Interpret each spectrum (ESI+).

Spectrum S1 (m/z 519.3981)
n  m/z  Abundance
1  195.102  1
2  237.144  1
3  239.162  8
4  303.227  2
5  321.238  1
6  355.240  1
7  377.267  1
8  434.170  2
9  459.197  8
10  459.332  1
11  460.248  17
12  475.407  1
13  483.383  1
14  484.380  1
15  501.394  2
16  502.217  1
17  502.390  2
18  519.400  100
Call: No confident match or formula. RT = 2.2 min

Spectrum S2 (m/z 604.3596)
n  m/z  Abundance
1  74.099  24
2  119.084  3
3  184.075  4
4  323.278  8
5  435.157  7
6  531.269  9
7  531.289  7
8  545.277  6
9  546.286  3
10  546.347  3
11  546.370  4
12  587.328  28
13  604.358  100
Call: Not annotated. RT = 3.0 min

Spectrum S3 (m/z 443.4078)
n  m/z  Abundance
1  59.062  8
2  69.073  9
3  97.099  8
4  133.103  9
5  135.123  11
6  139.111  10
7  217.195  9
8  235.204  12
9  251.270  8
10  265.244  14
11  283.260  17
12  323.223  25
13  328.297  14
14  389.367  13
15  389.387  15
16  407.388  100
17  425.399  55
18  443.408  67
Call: The ion is C27H55O4+. RT = 3.0 min.
Fragment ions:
m/z 443.408 C27H55O4+ (precursor)
m/z 425.399 C27H53O3+
m/z 407.388 C27H51O2+
m/z 235.204 C16H27O+
m/z 217.195 C16H25+
m/z 139.111 C9H15O+

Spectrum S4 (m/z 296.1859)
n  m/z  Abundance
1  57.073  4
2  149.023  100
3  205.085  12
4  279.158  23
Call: Dibutyl phthalate, CCCCOC(=O)c1ccccc1C(=O)OCCCC or a close isomer (C16H22O4, [M+NH4]+). Class: Benzene and substituted derivatives. RT = 1.1 min.
Fragment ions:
m/z 279.158 C16H23O4+
m/z 149.023 C8H5O3+
Possible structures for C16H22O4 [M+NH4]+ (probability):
Dibutyl phthalate, CCCCOC(=O)c1ccccc1C(=O)OCCCC, p=0.90
Diisobutyl phthalate, CC(C)COC(=O)c1ccccc1C(=O)OCC(C)C, p=0.03
none of these, p=0.07

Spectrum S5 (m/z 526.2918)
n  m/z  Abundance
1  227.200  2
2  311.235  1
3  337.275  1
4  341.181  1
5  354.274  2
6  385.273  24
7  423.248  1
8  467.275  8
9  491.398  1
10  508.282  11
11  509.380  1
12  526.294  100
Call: Fragments are those of a lysophosphatidylethanolamine. Mass fits LPE 22:6, C27H44NO7P, as [M+H]+. RT = 1.3 min.
Fragment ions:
m/z 526.294 C27H45NO7P+ (precursor)
m/z 508.282 C27H43NO6P+
m/z 423.248 C20H40O7P+
m/z 385.273 C25H37O3+
m/z 337.275 C21H37O3+
m/z 227.200 C14H27O2+

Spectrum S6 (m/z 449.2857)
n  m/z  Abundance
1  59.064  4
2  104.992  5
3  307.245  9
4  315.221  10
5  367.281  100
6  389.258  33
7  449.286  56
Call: Unknown. RT = 3.2 min

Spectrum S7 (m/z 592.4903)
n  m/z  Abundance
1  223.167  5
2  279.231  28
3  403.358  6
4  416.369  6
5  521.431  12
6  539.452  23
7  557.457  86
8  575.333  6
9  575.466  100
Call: The ion is C36H66NO5+. RT = 3.0 min.
Fragment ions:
m/z 575.466 C36H63O5+
m/z 557.457 C36H61O4+
m/z 403.358 C27H47O2+
m/z 279.231 C18H31O2+

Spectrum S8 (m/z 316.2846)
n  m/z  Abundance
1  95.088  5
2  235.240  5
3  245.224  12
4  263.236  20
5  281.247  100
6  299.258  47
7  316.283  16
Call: Ion C18H38NO3+, likely [M+NH4]+ of C18H34O3; structure open. Class: Fatty Acyls. RT = 1.1 min.
Fragment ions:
m/z 316.283 C18H38NO3+ (precursor)
m/z 299.258 C18H35O3+
m/z 281.247 C18H33O2+
m/z 263.236 C18H31O+
Possible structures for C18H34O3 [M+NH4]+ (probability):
10-Oxooctadecanoic acid, CCCCCCCCC(=O)CCCCCCCCC(=O)O, p=0.19
FA 18:1+1O, CCCCCCCCC1OC1CCCCCCCC(=O)O, p=0.13
9-Oxooctadecanoic acid, CCCCCCCCCC(=O)CCCCCCCC(=O)O, p=0.10
8-oxo-octadecanoic acid, CCCCCCCCCCC(=O)CCCCCCC(=O)O, p=0.03
12-Oxooctadecanoic acid, CCCCCCC(=O)CCCCCCCCCCC(=O)O, p=0.03
none of these, p=0.52

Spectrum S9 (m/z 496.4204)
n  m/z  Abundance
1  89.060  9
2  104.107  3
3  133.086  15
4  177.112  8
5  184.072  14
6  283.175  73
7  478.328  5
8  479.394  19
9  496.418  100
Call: Ion C26H58NO7+, likely [M+NH4]+ of C26H54O7; structure open. RT = 2.4 min.
Fragment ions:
m/z 496.418 C26H58NO7+ (precursor)
m/z 479.394 C26H55O7+
m/z 283.175 C12H27O7+
Possible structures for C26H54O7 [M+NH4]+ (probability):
3,6,9,12,15,18-Hexaoxadotriacontan-1-ol, CCCCCCCCCCCCCCOCCOCCOCCOCCOCCOCCO, p=0.48
CCCCCCCCCCCCC(C)OCCOCCOCCOCCOCCOCCO (in silico), p=0.05
none of these, p=0.47

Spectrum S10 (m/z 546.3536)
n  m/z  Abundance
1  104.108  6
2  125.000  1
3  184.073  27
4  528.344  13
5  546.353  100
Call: [M+H]+ of LPC 20:3, C28H52NO7P (rule-based lipid annotation). The chain is known only by its carbons and double bonds. RT = 1.6 min.
Fragment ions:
m/z 546.353 C28H53NO7P+ (precursor)
m/z 528.344 C28H51NO6P+
m/z 184.073 C5H15NO4P+
m/z 125.000 C2H6O4P+
m/z 104.108 C5H14NO+

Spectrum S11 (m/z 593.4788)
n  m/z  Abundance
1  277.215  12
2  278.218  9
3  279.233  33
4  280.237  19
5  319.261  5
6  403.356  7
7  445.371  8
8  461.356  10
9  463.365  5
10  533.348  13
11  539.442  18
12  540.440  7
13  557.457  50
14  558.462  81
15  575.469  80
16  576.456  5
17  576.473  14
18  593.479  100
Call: The ion is C36H65O6+. RT = 1.8 min.
Fragment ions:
m/z 593.479 C36H65O6+ (precursor)
m/z 575.469 C36H63O5+
m/z 558.462 C36H62O4+•
m/z 557.457 C36H61O4+
m/z 403.356 C27H47O2+
m/z 319.261 C21H35O2+
m/z 279.233 C18H31O2+
m/z 277.215 C18H29O2+

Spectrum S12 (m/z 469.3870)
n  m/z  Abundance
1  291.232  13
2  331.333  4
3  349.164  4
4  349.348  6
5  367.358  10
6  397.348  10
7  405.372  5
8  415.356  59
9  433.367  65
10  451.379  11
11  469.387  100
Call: The ion is C28H53O5+. RT = 1.4 min.
Fragment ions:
m/z 469.387 C28H53O5+ (precursor)
m/z 451.379 C28H51O4+
m/z 433.367 C28H49O3+
m/z 415.356 C28H47O2+
m/z 405.372 C27H49O2+
m/z 397.348 C28H45O+
m/z 367.358 C24H47O2+
m/z 349.348 C24H45O+

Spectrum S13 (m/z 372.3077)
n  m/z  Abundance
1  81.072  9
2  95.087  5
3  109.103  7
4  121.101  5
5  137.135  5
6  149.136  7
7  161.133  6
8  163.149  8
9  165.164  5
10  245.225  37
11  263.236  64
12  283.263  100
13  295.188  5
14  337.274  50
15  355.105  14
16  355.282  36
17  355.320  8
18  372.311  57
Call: Lipid MG 18:2 (C21H38O4, [M+NH4]+); chains and positions are not fixed. RT = 2.3 min.
Fragment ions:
m/z 372.311 C21H42NO4+ (precursor)
m/z 355.282 C21H39O4+
m/z 337.274 C21H37O3+
m/z 283.263 C18H35O2+
m/z 263.236 C18H31O+
m/z 245.225 C18H29+
m/z 165.164 C12H21+
m/z 161.133 C12H17+
m/z 121.101 C9H13+

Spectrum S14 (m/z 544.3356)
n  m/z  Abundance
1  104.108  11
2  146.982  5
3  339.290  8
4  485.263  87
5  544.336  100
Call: Ion C26H52NNaO7P+, likely [M+Na]+ of C26H52NO7P; structure open. Class: Glycerophospholipids. RT = 1.9 min.
Fragment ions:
m/z 544.336 C26H52NNaO7P+ (precursor)
m/z 485.263 C23H43NaO7P+
m/z 339.290 C21H39O3+
m/z 146.982 C2H5NaO4P+
m/z 104.108 C5H14NO+

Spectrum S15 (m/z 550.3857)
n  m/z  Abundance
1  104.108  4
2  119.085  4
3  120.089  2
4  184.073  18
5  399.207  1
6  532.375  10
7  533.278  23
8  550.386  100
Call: lysophosphatidylcholine; LPC 20:1; C28H56NO7P; [M+H]+. RT = 2.6 min.
Fragment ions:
m/z 550.386 C28H57NO7P+ (precursor)
m/z 532.375 C28H55NO6P+
m/z 184.073 C5H15NO4P+
m/z 119.085 C9H11+
m/z 104.108 C5H14NO+

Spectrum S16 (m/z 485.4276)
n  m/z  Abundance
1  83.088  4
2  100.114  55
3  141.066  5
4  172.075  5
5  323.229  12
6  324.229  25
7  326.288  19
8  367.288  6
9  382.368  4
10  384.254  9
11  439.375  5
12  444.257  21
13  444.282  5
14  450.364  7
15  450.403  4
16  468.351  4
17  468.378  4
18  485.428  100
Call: Unknown. RT = 3.3 min

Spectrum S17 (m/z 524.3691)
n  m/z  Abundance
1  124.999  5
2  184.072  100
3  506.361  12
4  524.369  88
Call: The ion is C26H55NO7P+. Class: Glycerophospholipids. RT = 2.3 min.
Fragment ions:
m/z 524.369 C26H55NO7P+ (precursor)
m/z 506.361 C26H53NO6P+
m/z 184.072 C5H15NO4P+
m/z 124.999 C2H6O4P+

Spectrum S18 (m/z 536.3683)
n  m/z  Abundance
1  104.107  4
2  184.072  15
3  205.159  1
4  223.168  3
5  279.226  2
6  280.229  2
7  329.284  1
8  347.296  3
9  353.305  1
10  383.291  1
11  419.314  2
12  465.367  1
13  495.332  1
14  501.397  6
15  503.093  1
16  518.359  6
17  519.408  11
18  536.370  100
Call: Fragments are those of a lysophosphatidylcholine. Mass fits LPC 19:1, C27H54NO7P, as [M+H]+. RT = 2.2 min.
Fragment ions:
m/z 536.370 C27H55NO7P+ (precursor)
m/z 518.359 C27H53NO6P+
m/z 465.367 C25H54O5P+
m/z 419.314 C26H43O4+
m/z 383.291 C19H44O5P+
m/z 353.305 C22H41O3+
m/z 223.168 C14H23O2+
m/z 205.159 C14H21O+
m/z 184.072 C5H15NO4P+
m/z 104.107 C5H14NO+

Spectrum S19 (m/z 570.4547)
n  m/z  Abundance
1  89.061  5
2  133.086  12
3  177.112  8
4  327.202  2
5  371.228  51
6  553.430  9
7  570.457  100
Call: Ion C29H64NO9+, likely [M+NH4]+ of C29H60O9; structure open. RT = 1.9 min.
Fragment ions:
m/z 570.457 C29H64NO9+ (precursor)
m/z 553.430 C29H61O9+
m/z 371.228 C16H35O9+
m/z 327.202 C14H31O8+
m/z 177.112 C8H17O4+
m/z 133.086 C6H13O3+
Possible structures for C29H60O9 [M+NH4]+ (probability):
CCCCCCCCCCCC(C)OCCOCCOCCOCCOCCOCCOCCOCCO, p=0.23
CCCCCCCCCCCCCOCCOCCOCCOCCOCCOCCOCCOCCO, p=0.06
CCCCCCC(CCCCCC)OCCOCCOCCOCCOCCOCCOCCOCCO (in silico), p=0.03
none of these, p=0.68

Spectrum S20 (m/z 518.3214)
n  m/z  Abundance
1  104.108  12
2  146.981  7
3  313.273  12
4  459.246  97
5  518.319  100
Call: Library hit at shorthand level: LPC 16:0 | C24H50NO7P | [M+Na]+. Class: lysophosphatidylcholine. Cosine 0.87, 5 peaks. RT = 1.6 min.
Fragment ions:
m/z 518.319 C24H50NNaO7P+ (precursor)
m/z 459.246 C21H41NaO7P+
m/z 313.273 C19H37O3+
m/z 146.981 C2H5NaO4P+

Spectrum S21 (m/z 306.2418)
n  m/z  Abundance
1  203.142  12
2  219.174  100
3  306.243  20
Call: The ion is C19H32NO2+. Class: Benzene and substituted derivatives. RT = 1.2 min.
Fragment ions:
m/z 306.243 C19H32NO2+ (precursor)
m/z 219.174 C15H23O+
m/z 203.142 C14H19O+

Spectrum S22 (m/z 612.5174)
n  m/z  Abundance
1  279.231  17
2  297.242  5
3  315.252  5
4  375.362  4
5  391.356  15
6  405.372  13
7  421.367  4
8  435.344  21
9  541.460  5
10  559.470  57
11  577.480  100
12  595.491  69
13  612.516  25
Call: Ion C36H70NO6+, likely [M+NH4]+ of C36H66O6; structure open. RT = 2.2 min.
Fragment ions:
m/z 612.516 C36H70NO6+ (precursor)
m/z 595.491 C36H67O6+
m/z 577.480 C36H65O5+
m/z 559.470 C36H63O4+
m/z 541.460 C36H61O3+
m/z 421.367 C27H49O3+
m/z 405.372 C27H49O2+
m/z 391.356 C26H47O2+
m/z 375.362 C26H47O+
m/z 315.252 C18H35O4+
m/z 297.242 C18H33O3+
m/z 279.231 C18H31O2+

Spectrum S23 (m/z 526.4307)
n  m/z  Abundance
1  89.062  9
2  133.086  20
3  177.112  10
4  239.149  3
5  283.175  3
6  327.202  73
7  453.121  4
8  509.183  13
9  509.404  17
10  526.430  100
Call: Ion C27H60NO8+, likely [M+NH4]+ of C27H56O8; structure open. Class: Organooxygen compounds. RT = 2.0 min.
Fragment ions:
m/z 526.430 C27H60NO8+ (precursor)
m/z 509.404 C27H57O8+
m/z 327.202 C14H31O8+
m/z 283.175 C12H27O7+
m/z 239.149 C10H23O6+

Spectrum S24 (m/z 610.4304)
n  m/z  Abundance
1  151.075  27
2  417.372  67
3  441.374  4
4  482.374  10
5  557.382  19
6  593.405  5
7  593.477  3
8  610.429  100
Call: Ion C34H60NO8+, likely [M+NH4]+ of C34H56O8; structure open. Class: Prenol lipids. RT = 2.9 min.
Fragment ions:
m/z 610.429 C34H60NO8+ (precursor)
m/z 593.405 C34H57O8+
m/z 557.382 C34H53O6+
m/z 482.374 C32H50O3+•
m/z 441.374 C30H49O2+
m/z 417.372 C28H49O2+
m/z 151.075 C9H11O2+
Possible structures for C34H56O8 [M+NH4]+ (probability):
Cc1c(OC2OC(C(=O)O)C(O)C(O)C2O)cc2c(c1C)OC(C)(CCCC(C)CCCC(C)CCCC(C)C)CC2 (in silico), p=0.19
none of these, p=0.81

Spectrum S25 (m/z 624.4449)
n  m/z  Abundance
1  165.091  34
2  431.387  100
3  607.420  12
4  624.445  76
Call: Ion C35H62NO8+, likely [M+NH4]+ of C35H58O8; structure open. Class: Prenol lipids. RT = 3.1 min.
Fragment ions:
m/z 624.445 C35H62NO8+ (precursor)
m/z 607.420 C35H59O8+
m/z 431.387 C29H51O2+
m/z 165.091 C10H13O2+
Possible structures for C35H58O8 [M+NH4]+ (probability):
Cc1c(C)c2c(c(C)c1OC1OC(C(=O)O)C(O)C(O)C1O)CCC(C)(CCCC(C)CCCC(C)CCCC(C)C)O2 (in silico), p=0.23
none of these, p=0.77

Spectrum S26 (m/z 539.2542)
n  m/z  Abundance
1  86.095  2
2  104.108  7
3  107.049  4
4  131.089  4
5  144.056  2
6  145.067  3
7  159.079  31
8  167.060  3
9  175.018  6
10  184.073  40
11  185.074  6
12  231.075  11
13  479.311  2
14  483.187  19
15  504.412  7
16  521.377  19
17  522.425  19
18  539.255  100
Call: No confident match or formula. RT = 2.9 min

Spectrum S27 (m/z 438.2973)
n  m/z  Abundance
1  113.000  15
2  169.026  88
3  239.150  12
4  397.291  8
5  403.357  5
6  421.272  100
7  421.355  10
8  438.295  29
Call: The ion is best explained as C21H45NO6P+. RT = 3.3 min.
Fragment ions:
m/z 438.295 C21H45NO6P+ (precursor)
m/z 421.272 C21H42O6P+
m/z 169.026 C4H10O5P+
m/z 113.000 CH6O4P+

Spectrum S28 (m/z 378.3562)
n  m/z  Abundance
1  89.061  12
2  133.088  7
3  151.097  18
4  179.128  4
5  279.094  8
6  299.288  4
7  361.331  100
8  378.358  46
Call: Ion C21H48NO4+, likely [M+NH4]+ of C21H44O4; structure open. RT = 3.3 min.
Fragment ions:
m/z 378.358 C21H48NO4+ (precursor)
m/z 361.331 C21H45O4+
m/z 179.128 C8H19O4+
m/z 151.097 C6H15O4+
Possible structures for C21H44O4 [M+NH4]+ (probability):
2-[2-(2-pentadecoxyethoxy)ethoxy]ethanol, CCCCCCCCCCCCCCCOCCOCCOCCO, p=0.45
CCC(C)CCCCCCCCCCCOCCOCCOCCO (in silico), p=0.03
none of these, p=0.52

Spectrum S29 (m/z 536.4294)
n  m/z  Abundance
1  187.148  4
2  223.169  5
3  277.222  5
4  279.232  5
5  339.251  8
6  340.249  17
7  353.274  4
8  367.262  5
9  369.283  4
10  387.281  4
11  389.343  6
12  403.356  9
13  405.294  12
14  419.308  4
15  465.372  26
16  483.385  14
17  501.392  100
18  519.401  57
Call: Ion C32H58NO5+, likely [M+NH4]+ of C32H54O5; structure open. RT = 1.3 min.
Fragment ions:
m/z 519.401 C32H55O5+
m/z 501.392 C32H53O4+
m/z 483.385 C32H51O3+
m/z 465.372 C32H49O2+
m/z 403.356 C27H47O2+
m/z 389.343 C26H45O2+
m/z 340.249 C19H34NO4+
m/z 339.251 C20H35O4+
m/z 279.232 C18H31O2+
m/z 223.169 C14H23O2+
m/z 187.148 C14H19+

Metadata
Method: positive mode
Run type: pooled QC
Dataset: Metabolomics Workbench ST000673 - GNPS - Lipidomics in (SIDS) Sudden Infant Death Syndrome
